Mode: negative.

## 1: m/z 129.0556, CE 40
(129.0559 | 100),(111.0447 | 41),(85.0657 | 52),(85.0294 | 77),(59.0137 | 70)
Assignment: The ion is C6H9O3-. tR 17.8 min.
Assigned peaks: 59.0137 C2H3O2-; 85.0294 C4H5O2-; 85.0657 C5H9O-; 111.0447 C6H7O2-; 129.0559 C6H9O3- (precursor)

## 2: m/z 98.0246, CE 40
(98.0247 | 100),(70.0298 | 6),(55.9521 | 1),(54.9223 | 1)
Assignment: The ion is C4H4NO2-. tR 17.8 min.
Assigned peaks: 70.0298 C3H4NO-; 98.0247 C4H4NO2- (precursor)

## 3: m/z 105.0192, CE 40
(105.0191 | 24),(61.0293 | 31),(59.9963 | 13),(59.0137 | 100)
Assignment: The ion is C3H5O4-. tR 17.8 min.
Assigned peaks: 59.0137 C2H3O2-; 61.0293 C2H5O2-; 105.0191 C3H5O4- (precursor)

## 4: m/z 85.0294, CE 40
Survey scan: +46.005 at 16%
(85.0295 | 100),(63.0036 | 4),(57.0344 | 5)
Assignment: The ion is C4H5O2-. May be an in-source fragment. tR 17.9 min.
Assigned peaks: 57.0344 C3H5O-; 85.0295 C4H5O2- (precursor)

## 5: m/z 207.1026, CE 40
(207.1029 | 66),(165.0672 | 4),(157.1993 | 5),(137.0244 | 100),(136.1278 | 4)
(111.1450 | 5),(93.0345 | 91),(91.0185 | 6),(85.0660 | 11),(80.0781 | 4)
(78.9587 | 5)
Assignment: C12H15O3-; most likely C12H16O3 as [M-H]-. No structure assigned. Likely class: Benzene and substituted derivatives. tR 17.9 min.
Assigned peaks: 85.0660 C5H9O-; 93.0345 C6H5O-; 137.0244 C7H5O3-; 207.1029 C12H15O3- (precursor)
Chance of each structure for C12H16O3 [M-H]-: Isoamyl salicylate, CC(C)CCOC(=O)c1ccccc1O, p=0.35; Amyl salicylate, CCCCCOC(=O)c1ccccc1O, p=0.21; 2-methylbutyl 2-hydroxybenzoate, CCC(C)COC(=O)c1ccccc1O, p=0.04; something else, p=0.40

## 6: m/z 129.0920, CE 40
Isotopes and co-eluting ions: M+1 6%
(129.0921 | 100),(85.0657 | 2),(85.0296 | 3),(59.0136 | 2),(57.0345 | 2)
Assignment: C7H13O2-; most likely C7H14O2 as [M-H]-. No structure assigned. Likely class: Fatty Acyls. tR 17.9 min.
Assigned peaks: 57.0345 C3H5O-; 59.0136 C2H3O2-; 85.0296 C4H5O2-; 85.0657 C5H9O-; 129.0921 C7H13O2- (precursor)
Chance of each structure for C7H14O2 [M-H]-: 2,2-Dimethylpentanoic acid, CCCC(C)(C)C(=O)O, p=0.16; 2-Ethyl-2-methylbutanoic acid, CCC(C)(CC)C(=O)O, p=0.09; 3,4-dimethyl valeric acid, CC(C)C(C)CC(=O)O, p=0.07; CCCC(C)CC(=O)O, p=0.05; 2,2,3-trimethylbutanoic acid, CC(C)C(C)(C)C(=O)O, p=0.05; something else, p=0.58

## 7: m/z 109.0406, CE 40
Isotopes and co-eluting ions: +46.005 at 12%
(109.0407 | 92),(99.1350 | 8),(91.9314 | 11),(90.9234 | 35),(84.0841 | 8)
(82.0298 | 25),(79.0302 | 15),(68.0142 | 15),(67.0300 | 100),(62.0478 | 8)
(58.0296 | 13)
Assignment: C5H5N2O-; most likely C5H6N2O as [M-H]-. No structure assigned. tR 17.9 min.
Assigned peaks: 67.0300 C3H3N2-; 68.0142 C3H2NO-; 79.0302 C4H3N2-; 82.0298 C4H4NO-; 109.0407 C5H5N2O- (precursor)
Chance of each structure for C5H6N2O [M-H]-: 1-Acetylimidazole, CC(=O)n1ccnc1, p=0.30; 1-acetylaziridine-2-carbonitrile, CC(=O)N1CC1C#N, p=0.10; N-[(Z)-2-cyanoethenyl]acetamide, CC(=O)NC=CC#N, p=0.07; N-(1-cyanoethenyl)acetamide, C=C(C#N)NC(C)=O, p=0.04; something else, p=0.49

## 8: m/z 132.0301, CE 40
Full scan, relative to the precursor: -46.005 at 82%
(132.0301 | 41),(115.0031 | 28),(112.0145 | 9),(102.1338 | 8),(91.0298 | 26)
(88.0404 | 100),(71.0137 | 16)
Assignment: The ion is C4H6NO4-. Likely class: Carboxylic acids and derivatives. tR 17.9 min.
Assigned peaks: 71.0137 C3H3O2-; 88.0404 C3H6NO2-; 115.0031 C4H3O4-; 132.0301 C4H6NO4- (precursor)

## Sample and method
Acquired on: Thermo Q Exactive HF-X Orbitrap
Sample metadata: method: data-dependent MS/MS, negative mode; run type: pooled QC; chromatography: HILIC; SeQuant ZIC- pHILIC (150 x 2.1mm,5um); material: Brain
Data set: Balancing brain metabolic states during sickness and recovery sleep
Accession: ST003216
